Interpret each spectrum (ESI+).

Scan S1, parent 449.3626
133.1002 ... 10 "C10H13+"
189.1649 ... 10 "C14H21+"
305.2481 ... 9 "C20H33O2+"
319.2632 ... 11 "C21H35O2+"
389.3392 ... 11 "C26H45O2+ (loss of C2H4O2)"
403.3600 ... 100 "C27H47O2+ (loss of CH2O2)"
404.3647 ... 14
413.3398 ... 35 "C28H45O2+ (loss of 2 H2O)"
415.3543 ... 19
429.3358 ... 18
431.3506 ... 21 "C28H47O3+ (loss of H2O)"
433.3752 ... 9
447.3480 ... 61
449.3629 ... 30 "precursor"
-> Ion formula probably C28H49O4+. Retention time: 323 s.

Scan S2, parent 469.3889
263.2371 ... 15 "C18H31O+"
281.2513 ... 12
291.2299 ... 13
349.3502 ... 16 "C24H45O+"
367.3600 ... 13 "C24H47O2+"
397.3459 ... 13 "C28H45O+ (loss of H8O4)"
405.3760 ... 11 "C27H49O2+ (loss of CH2O2 + H2O)"
415.3586 ... 48 "C28H47O2+ (loss of 3 H2O)"
416.3621 ... 39
431.3528 ... 11
433.3696 ... 100 "C28H49O3+ (loss of 2 H2O)"
434.3727 ... 21
451.3781 ... 12 "C28H51O4+ (loss of H2O)"
469.3898 ... 16 "precursor"
-> Ion formula probably C28H53O5+. Retention time: 323 s.

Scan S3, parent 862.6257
252.2663 ... 21 "C17H34N+"
264.2687 ... 74 "C18H34N+"
265.2738 ... 16
282.2773 ... 17 "C18H36NO+"
446.7181 ... 9
493.8179 ... 11
502.4934 ... 38 "C34H64NO+"
520.5111 ... 100 "C34H66NO2+"
521.5154 ... 40
664.4595 ... 12 "C34H66NO11+"
683.5829 ... 10 "C41H79O7+"
693.3408 ... 11
728.3596 ... 10
844.6235 ... 15 "C46H86NO12+ (loss of H2O)"
-> Ion C46H88NO13+, likely [M+H]+ of C46H87NO13; structure open. Retention time: 365 s.

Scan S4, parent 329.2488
93.0677 ... 6
95.0838 ... 11 "C7H11+"
131.0889 ... 6
133.1010 ... 12 "C10H13+"
135.1176 ... 6 "C10H15+"
161.1340 ... 6 "C12H17+"
173.1375 ... 7
175.1467 ... 7 "C13H19+"
201.1667 ... 6
205.1223 ... 6 "C13H17O2+"
215.1794 ... 7 "C16H23+"
247.1724 ... 6
311.2426 ... 7
329.2496 ... 100 "precursor"
-> The ion is C22H33O2+. Retention time: 309 s.

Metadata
Sample origin: Homo sapiens
Acquired on: maXis
Preparation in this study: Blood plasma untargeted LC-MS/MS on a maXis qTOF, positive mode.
Clinical group: after antibiotics
Treatment: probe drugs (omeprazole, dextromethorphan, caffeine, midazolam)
Method: LC-MS/MS positive mode maXis
Material: blood plasma
Time: 005 min after dosing
Dataset: INN - Drug Metabolism Blood
MassIVE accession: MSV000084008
